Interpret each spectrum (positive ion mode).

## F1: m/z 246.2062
57.0704   4 (C4H9+)
71.0857   4
72.0447   16 (C3H6NO+)
156.1748   15 (C10H22N+ (C3H6O3 lost))
184.1695   100 (C11H22NO+ (C2H6O2 lost))
185.1730   6
218.2115   8 (C12H28NO2+ (CO lost))
Call: C13H28NO3+; most likely C13H27NO3 as [M+H]+. No structure assigned. (p = 0.99). tR 4.7 min.
Candidates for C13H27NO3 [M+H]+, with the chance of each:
0.14 CCCCCCCCN(C=O)CCOCCO (in silico)
0.08 N-[2-(2-hydroxyethoxy)ethyl]nonanamide, CCCCCCCCC(=O)NCCOCCO
0.78 none of these

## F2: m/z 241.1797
55.0545   5 (C4H7+)
57.0340   8 (C3H5O+)
57.0701   6 (C4H9+)
67.0544   7 (C5H7+)
69.0702   11 (C5H9+)
71.0492   8 (C4H7O+)
79.0542   5 (C6H7+)
81.0701   15 (C6H9+)
83.0859   9 (C6H11+)
85.0648   2 (C5H9O+)
91.0541   3 (C7H7+)
93.0699   14 (C7H9+)
95.0855   28 (C7H11+)
97.1007   4 (C7H13+)
105.0696   2 (C8H9+)
107.0851   6 (C8H11+)
109.1012   15 (C8H13+)
119.0853   2 (C9H11+)
121.1013   9 (C9H13+)
151.1477   2 (C11H19+ (C3H6O3 lost))
183.1741   2 (C12H23O+ (C2H2O2 lost))
241.1788   100 (precursor)
Call: Composition C14H25O3+; not identified further. (p = 0.99). tR 4.8 min.

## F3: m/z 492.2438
81.0701   10 (C6H9+)
83.0491   7 (C5H7O+)
89.0599   19 (C4H9O2+)
91.0542   7 (C7H7+)
93.0700   8 (C7H9+)
95.0489   9 (C6H7O+)
105.0697   19 (C8H9+)
117.0697   23 (C9H9+)
119.0854   18 (C9H11+)
129.0698   17 (C10H9+)
131.0855   32 (C10H11+)
133.1011   42
142.0777   10
145.1012   9 (C11H13+)
147.1161   14 (C11H15+)
157.1012   53 (C12H13+)
158.1044   7
175.1118   100 (C12H15O+)
193.1219   10 (C12H17O2+)
235.1328   98 (C14H19O3+)
295.1542   26 (C16H23O5+)
333.1816   19
Call: C22H38NO11+; most likely C22H34O11 as [M+NH4]+. No structure assigned. (p = 0.98). tR 4.7 min.

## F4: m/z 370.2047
67.0546   19 (C5H7+)
69.0702   12 (C5H9+)
79.0544   10 (C6H7+)
81.0700   24 (C6H9+)
86.0060   17 (C3H4NS+)
91.0542   11 (C7H7+)
93.0699   14 (C7H9+)
95.0855   21 (C7H11+)
105.0700   11 (C8H9+)
107.0855   12 (C8H11+)
109.1011   10 (C8H13+)
116.0706   40 (C5H10NO2+)
119.0855   19 (C9H11+)
132.0114   100 (C4H6NO2S+)
133.1012   11
146.0271   9 (C5H8NO2S+)
189.1637   20 (C14H21+)
192.0323   13 (C6H10NO4S+)
264.1776   22 (C16H26NS+)
310.1832   86 (C17H28NO2S+ (C2H4O2 lost))
324.1990   65 (C18H30NO2S+ (CH2O2 lost))
370.2041   85 (precursor)
Call: C19H32NO4S+; most likely C19H31NO4S as [M+H]+. No structure assigned. Class: Carboxylic acids and derivatives. (p = 0.88). tR 4.9 min.

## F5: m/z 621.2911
89.0598   23
133.0854   8
180.1018   6 (C10H14NO2+)
189.1027   9 (C11H13N2O+)
189.1233   13 (C8H17N2O3+)
273.1227   14 (C15H17N2O3+)
287.1384   10 (C16H19N2O3+)
288.1469   9
289.1538   15 (C16H21N2O3+)
297.1237   9 (C17H17N2O3+)
301.1211   7
301.1541   100 (C17H21N2O3+)
302.1606   12 (C14H24NO6+)
303.1678   5
315.1345   24 (C17H19N2O4+)
397.1753   10 (C22H25N2O5+)
406.1743   5
414.1786   10
428.1810   21 (C22H26N3O6+)
429.1888   24 (C22H27N3O6+•)
466.1982   14
603.2832   11
Call: C33H41N4O8+; most likely C33H40N4O8 as [M+H]+. No structure assigned. Class: Tetrapyrroles and derivatives. (p = 0.95). tR 4.9 min.

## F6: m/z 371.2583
81.0700   19 (C6H9+)
83.0492   35 (C5H7O+)
89.0597   28
93.0699   20 (C7H9+)
95.0854   22 (C7H11+)
105.0699   27 (C8H9+)
107.0856   24 (C8H11+)
119.0856   17 (C9H11+)
121.1012   22 (C9H13+)
125.0962   20 (C8H13O+)
131.0854   18 (C10H11+)
133.1009   17
145.1012   84 (C11H13+)
147.1167   61 (C11H15+)
159.1167   25 (C12H15+)
197.1319   18 (C15H17+)
199.1479   20 (C15H19+)
307.2409   24 (C23H31+ (CH2O2 + H2O lost))
325.2521   100 (C23H33O+ (CH2O2 lost))
335.2366   26 (C24H31O+ (2 H2O lost))
353.2479   74 (C24H33O2+ (H2O lost))
371.2592   93 (precursor)
Call: Composition C24H35O3+; not identified further. Class: Steroids and steroid derivatives. (p = 1.00). tR 4.7 min.
Candidates, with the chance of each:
0.21 3,12-Diketocholanic acid, CC(CCC(=O)O)C1CCC2C3CCC4CC(=O)CCC4(C)C3CC(=O)C12C as [M+H-H2O]+
0.03 3-alpha-7-beta-12-keto, CC(CCC(=O)O)C1CCC2C3C(O)CC4CC(O)CCC4(C)C3CC(=O)C12C as [M+H-2H2O]+
0.76 none of these

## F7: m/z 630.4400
55.0548   2
69.0701   5 (C5H9+)
81.0702   6 (C6H9+)
87.0440   4
89.0598   23 (C4H9O2+)
95.0855   2
133.0858   13
163.1481   2
171.1380   2
225.1850   100 (C14H25O2+)
226.1882   5
243.1593   5 (C13H23O4+)
243.1955   10 (C14H27O3+)
Call: C30H64NO12+; most likely C30H60O12 as [M+NH4]+. No structure assigned. Class: Fatty Acyls. (p = 0.96). tR 4.9 min.

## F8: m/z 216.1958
57.0703   2
62.0604   3
71.0858   2
87.0441   10 (C4H7O2+)
156.1747   16 (C10H22N+ (C2H4O2 lost))
174.1851   100 (C10H24NO+ (C2H2O lost))
175.1887   4
198.1850   11 (C12H24NO+ (H2O lost))
216.1958   19 (precursor)
Call: Composition C12H26NO2+; not identified further. Class: Carboxylic acids and derivatives. (p = 1.00). tR 4.7 min.

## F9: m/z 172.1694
57.0703   13 (C4H9+)
60.0448   46 (C2H6NO+)
71.0858   11 (C5H11+)
72.0446   1
89.0709   1
130.1587   1
131.0854   1
145.1010   1
172.1695   100 (precursor)
Call: C10H22NO+; most likely C10H21NO as [M+H]+. No structure assigned. (p = 0.95). tR 4.9 min.
Candidates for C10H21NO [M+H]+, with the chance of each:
0.10 N-octan-3-ylacetamide, CCCCCC(CC)NC(C)=O
0.90 none of these

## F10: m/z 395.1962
107.0491   43 (C7H7O+)
152.0705   6 (C8H10NO2+)
229.1335   29 (C14H17N2O+)
230.1367   2
270.1488   2
271.1198   15 (C16H17NO3+•)
271.1447   5 (C16H19N2O2+)
272.1253   5
289.1542   100 (C16H21N2O3+)
290.1573   7
395.2017   7
Call: C23H27N2O4+; most likely C23H26N2O4 as [M+H]+. No structure assigned. (p = 0.97). tR 4.7 min.

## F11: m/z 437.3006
55.0547   6 (C4H7+)
71.0859   8 (C5H11+)
81.0700   7 (C6H9+)
83.0856   6 (C6H11+)
84.0810   12 (C5H10N+)
97.1013   14 (C7H13+)
107.0854   7 (C8H11+)
125.0961   19 (C8H13O+)
130.0864   6 (C6H12NO2+)
138.1279   9 (C9H16N+)
141.0659   18 (C6H9N2O2+)
204.1747   100 (C14H22N+)
267.2066   82 (C15H27N2O2+)
268.2097   7
275.2117   6 (C17H27N2O+)
276.1953   55 (C17H26NO2+)
321.2162   11 (C18H29N2O3+)
339.2279   24 (C18H31N2O4+ (C6H10O lost))
374.2698   7 (C23H36NO3+ (CH5NO2 lost))
401.2797   6 (C24H37N2O3+ (2 H2O lost))
419.2898   8 (C24H39N2O4+ (H2O lost))
437.3007   55 (precursor)
Call: Best ion formula, uncertain: C24H41N2O5+. (p = 0.64). tR 4.9 min.

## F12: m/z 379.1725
79.0544   5 (C6H7+)
81.0701   9 (C6H9+)
85.0647   7 (C5H9O+)
91.0541   7 (C7H7+)
93.0699   29 (C7H9+)
95.0855   7 (C7H11+)
97.0647   5 (C6H9O+)
105.0698   5 (C8H9+)
107.0854   7 (C8H11+)
117.0697   7 (C9H9+)
119.0855   11 (C9H11+)
121.1011   11 (C9H13+)
131.0856   7 (C10H11+)
133.1013   10
135.1163   6 (C10H15+)
159.1168   26 (C12H15+)
177.1271   10 (C12H17O+)
199.1093   10 (C12H16NaO+)
259.1304   20 (C14H20NaO3+)
319.1513   92 (C16H24NaO5+ (C2H4O2 lost))
320.1553   7
379.1726   100 (precursor)
Call: C18H28NaO7+; most likely C18H28O7 as [M+Na]+. No structure assigned. (p = 0.97). tR 4.8 min.

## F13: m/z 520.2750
81.0700   15 (C6H9+)
89.0596   36 (C4H9O2+)
91.0543   18 (C7H7+)
105.0702   22 (C8H9+)
107.0856   8 (C8H11+)
119.0854   17 (C9H11+)
129.0699   17 (C10H9+)
131.0854   15 (C10H11+)
133.0857   19
133.1012   15
143.0852   28 (C11H11+)
145.1012   100 (C11H13+)
149.0962   16 (C10H13O+)
157.1013   13 (C12H13+)
159.1168   17 (C12H15+)
161.1326   12 (C12H17+)
184.0726   24 (C9H12O4+•)
185.1323   55 (C14H17+)
203.1431   61 (C14H19O+)
263.1640   22 (C16H23O3+)
323.1844   18 (C18H27O5+)
383.2082   12 (C23H29NO4+•)
Call: C24H42NO11+; most likely C24H38O11 as [M+NH4]+. No structure assigned. (p = 0.92). tR 4.9 min.

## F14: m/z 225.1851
55.0547   22 (C4H7+)
57.0703   3 (C4H9+)
67.0546   13 (C5H7+)
69.0702   26 (C5H9+)
73.0287   10 (C3H5O2+)
79.0543   14 (C6H7+)
81.0700   23 (C6H9+)
83.0857   22 (C6H11+)
93.0700   20 (C7H9+)
95.0856   32 (C7H11+)
97.1011   11 (C7H13+)
99.0440   16 (C5H7O2+)
100.1122   17
107.0857   13 (C8H11+)
109.0647   4 (C7H9O+)
109.1012   9 (C8H13+)
121.1010   9 (C9H13+)
123.0802   3 (C8H11O+)
144.0936   4
163.1477   3 (C12H19+ (C2H6O2 lost))
165.1273   10 (C11H17O+ (C3H8O lost))
225.1833   100 (precursor)
Call: Composition C14H25O2+; not identified further. (p = 1.00). tR 4.8 min.

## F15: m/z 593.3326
89.0597   7
124.0757   4
133.0856   3
164.0706   5 (C9H10NO2+)
180.1017   23 (C10H14NO2+)
271.1445   3
285.1592   9 (C17H21N2O2+)
301.1547   3
303.1694   15 (C17H23N2O3+)
343.1653   45 (C19H23N2O4+)
344.1723   100 (C19H24N2O4+•)
345.1768   9
468.2473   8
469.2561   4
593.3317   13 (precursor)
Call: C33H45N4O6+; most likely C33H44N4O6 as [M+H]+. No structure assigned. Class: Tetrapyrroles and derivatives. (p = 0.99). tR 4.8 min.
Candidates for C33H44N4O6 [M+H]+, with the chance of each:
0.54 Urobilinogen, CCC1=C(C)C(Cc2[nH]c(Cc3[nH]c(CC4NC(=O)C(C)=C4CC)c(C)c3CCC(=O)O)c(CCC(=O)O)c2C)NC1=O
0.05 CCC=C(C)C(Cc1[nH]c(C=C2N=C(CC3NC(=O)C(C)=C3CC)C(C)=C2CCC(=O)O)c(CCC(=O)O)c1C)NC=O
0.41 none of these

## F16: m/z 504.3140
81.0701   41 (C6H9+)
89.0596   59
95.0855   43 (C7H11+)
97.1013   29 (C7H13+)
105.0696   30 (C8H9+)
107.0856   37 (C8H11+)
109.1012   35 (C8H13+)
126.0220   100 (C2H8NO3S+)
131.0856   29 (C10H11+)
133.0858   25
145.1008   55 (C11H13+)
159.1170   64 (C12H15+)
171.1169   32 (C13H15+)
173.1325   28 (C13H17+)
199.1486   25 (C15H19+)
201.1635   24 (C15H21+)
213.1640   29 (C16H21+)
241.1956   29 (C18H25+)
250.1094   26
253.1949   36 (C19H25+)
379.2990   63 (C27H39O+)
504.3147   95 (precursor)
Call: Composition C29H46NO4S+; not identified further. Another ion of the same compound would help confirm this. (p = 0.90). tR 4.8 min.

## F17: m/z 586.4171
59.0495   2
69.0701   2
81.0700   5 (C6H9+)
83.0855   2
87.0442   4 (C4H7O2+)
89.0597   22 (C4H9O2+)
95.0854   2
97.1012   2
133.0858   13
163.1478   4 (C12H19+)
171.1376   2
225.1849   100 (C14H25O2+)
226.1888   5
243.1587   10 (C13H23O4+)
243.1956   12 (C14H27O3+)
299.1381   2
Call: C28H60NO11+; most likely C28H56O11 as [M+NH4]+. No structure assigned. Class: Fatty Acyls. (p = 0.99). tR 4.9 min.

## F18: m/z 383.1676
55.0546   4
67.0544   4
69.0702   4 (C5H9+)
72.0809   5
79.0544   45 (C6H7+)
81.0701   6 (C6H9+)
83.0103   6 (C2H4NaO2+)
91.0540   4 (C7H7+)
93.0699   54 (C7H9+)
95.0855   7 (C7H11+)
105.0696   4 (C8H9+)
121.1011   100 (C9H13+)
122.1043   5
145.1008   4 (C11H13+)
203.1040   4
263.1252   15 (C13H20NaO4+)
323.1461   77 (C15H24NaO6+ (C2H4O2 lost))
323.1793   4
324.1494   6
347.2766   4
364.3033   5
383.1664   98 (precursor)
Call: C17H28NaO8+; most likely C17H28O8 as [M+Na]+. No structure assigned. Class: Carboxylic acids and derivatives. (p = 0.95). tR 4.9 min.
Candidates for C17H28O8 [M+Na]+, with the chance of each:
0.06 4,6,8-triacetyloxynonan-2-yl acetate, CC(=O)OC(C)CC(CC(CC(C)OC(C)=O)OC(C)=O)OC(C)=O
0.04 [(2R,3R,4R,5S)-3,4,5-triacetyloxynonan-2-yl] acetate, CCCCC(OC(C)=O)C(OC(C)=O)C(OC(C)=O)C(C)OC(C)=O
0.90 none of these

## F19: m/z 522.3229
81.0700   27 (C6H9+)
89.0597   37
93.0700   24 (C7H9+)
95.0856   25 (C7H11+)
97.1010   21 (C7H13+)
105.0699   22 (C8H9+)
117.0698   23 (C9H9+)
126.0219   56 (C2H8NO3S+)
131.0853   12 (C10H11+)
132.0655   12 (C5H10NO3+)
133.1016   11
143.0859   21 (C11H11+)
145.1013   100 (C11H13+)
147.1167   12 (C11H15+)
159.1170   57 (C12H15+)
171.1168   14 (C13H15+)
184.0732   27 (C9H12O4+•)
185.1326   12 (C14H17+)
205.1225   40 (C13H17O2+)
253.1950   29 (C19H25+)
379.3004   33 (C27H39O+)
504.3163   41
Call: Composition C29H48NO5S+; not identified further. Class: Steroids and steroid derivatives. (p = 0.97). tR 4.7 min.

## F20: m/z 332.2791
56.0499   3
57.0703   11 (C4H9+)
71.0858   6 (C5H11+)
74.0603   7 (C3H8NO+)
85.1010   3
88.0758   5 (C4H10NO+)
100.0756   5 (C5H10NO+)
102.0546   2
113.0594   3
118.0862   95 (C5H12NO2+)
137.0456   3
146.0810   11 (C6H12NO3+)
164.0917   33 (C6H14NO4+)
242.2479   3
288.2525   4
332.2791   100 (precursor)
Call: Composition C18H38NO4+; not identified further. Class: Carboxylic acids and derivatives. (p = 0.99). tR 4.9 min.

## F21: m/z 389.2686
69.0701   19 (C5H9+)
81.0699   20 (C6H9+)
93.0699   20 (C7H9+)
95.0855   28 (C7H11+)
105.0698   20 (C8H9+)
107.0854   23 (C8H11+)
131.0856   20 (C10H11+)
133.1011   23
135.1165   31 (C10H15+)
145.1011   27 (C11H13+)
147.1166   51 (C11H15+)
157.1012   24 (C12H13+)
159.1167   30 (C12H15+)
175.1118   26 (C12H15O+)
309.2568   20 (C23H33+ (CH4O4 lost))
325.2525   29 (C23H33O+ (CH2O2 + H2O lost))
326.2552   19
335.2350   24
353.2470   36 (C24H33O2+ (2 H2O lost))
371.2577   92 (C24H35O3+ (H2O lost))
372.2623   21
389.2691   100 (precursor)
Call: C24H37O4+; most likely C24H36O4 as [M+H]+. No structure assigned. Class: Steroids and steroid derivatives. (p = 0.72). tR 4.9 min.
Candidates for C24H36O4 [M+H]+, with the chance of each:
0.07 3,6-Diketocholanic acid, CC(CCC(=O)O)C1CCC2C3CC(=O)C4CC(=O)CCC4(C)C3CCC12C
0.05 3beta-Hydroxy-7-oxochol-5-en-24-oic Acid, CC(CCC(=O)O)C1CCC2C3C(=O)C=C4CC(O)CCC4(C)C3CCC12C
0.04 3beta-Hydroxy-11-oxo-5beta-chol-8-en-24-oic Acid, CC(CCC(=O)O)C1CCC2C3=C(C(=O)CC21C)C1(C)CCC(O)CC1CC3
0.84 none of these

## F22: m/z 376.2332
67.0545   24 (C5H7+)
79.0544   26 (C6H7+)
81.0700   43 (C6H9+)
83.0493   10 (C5H7O+)
84.0808   10
91.0542   11 (C7H7+)
93.0699   30 (C7H9+)
95.0857   43 (C7H11+)
97.0648   24 (C6H9O+)
105.0700   46 (C8H9+)
107.0856   21 (C8H11+)
109.1010   26 (C8H13+)
119.0855   41 (C9H11+)
121.1011   59 (C9H13+)
126.0219   11
133.1009   24
135.1165   24 (C10H15+)
161.1324   100 (C12H17+)
179.1428   40 (C12H19O+)
225.1852   22 (C14H25O2+)
239.1634   54 (C14H23O3+)
357.2025   19
Call: Composition C18H34NO7+; not identified further. (p = 1.00). tR 4.9 min.

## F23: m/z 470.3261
55.0546   1
81.0697   1
89.0598   5
95.0855   3 (C7H11+)
107.0856   1
109.1011   1
133.0857   2
133.1007   1
147.1166   1
159.1170   1
169.1225   9 (C10H17O2+)
170.1254   6
171.1380   3 (C10H19O2+)
180.1024   1
205.1594   1
452.3154   43 (C29H42NO3+ (H2O lost))
453.3196   6
470.3264   100 (precursor)
Call: Formula C29H43NO4 ([M+H]+), rings plus double bonds: 9. No structure assigned. tR 4.8 min.

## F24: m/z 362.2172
67.0545   24 (C5H7+)
72.0810   23
81.0700   44 (C6H9+)
83.0854   22 (C6H11+)
93.0700   31 (C7H9+)
95.0853   43 (C7H11+)
105.0699   39 (C8H9+)
107.0855   100 (C8H11+)
109.1009   10 (C8H13+)
119.0857   9 (C9H11+)
121.1011   19 (C9H13+)
123.0804   11 (C8H11O+)
139.0754   12 (C8H11O2+)
147.1169   88 (C11H15+)
165.0909   10 (C10H13O2+)
165.1275   82 (C11H17O+)
171.1175   9 (C13H15+)
225.1483   81 (C13H21O3+)
236.1282   20
238.1074   21
285.1704   10 (C15H25O5+ (C2H7NO2 lost))
344.2609   11
Call: Composition C17H32NO7+; not identified further. Class: Carboxylic acids and derivatives. (p = 0.99). tR 4.7 min.

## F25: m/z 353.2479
81.0699   53 (C6H9+)
83.0856   37 (C6H11+)
93.0699   49 (C7H9+)
95.0855   57 (C7H11+)
105.0700   41 (C8H9+)
107.0855   53 (C8H11+)
109.1012   37 (C8H13+)
125.0961   59 (C8H13O+)
133.1010   53
145.1011   52 (C11H13+)
147.1168   44 (C11H15+)
151.1119   46 (C10H15O+)
157.1009   45 (C12H13+)
159.1169   50 (C12H15+)
239.1430   59 (C17H19O+)
243.1369   63 (C16H19O2+)
245.1531   46 (C16H21O2+)
271.1688   59 (C18H23O2+ (C6H10 lost))
293.1354   37
307.2421   57 (C23H31+ (CH2O2 lost))
317.2259   35 (C24H29+ (2 H2O lost))
335.2376   100 (C24H31O+ (H2O lost))
Call: Composition C24H33O2+; not identified further. (p = 1.00). tR 4.8 min.

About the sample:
Source: Homo sapiens
Mass spectrometer: Q Exactive
Sample: extract: ethanol-water (9:1); treatment: baseline (normal sleep); material: stool; method: C18 reverse phase, positive mode, Q Exactive; time: visit 1
Data set: ONR Primary - Stool
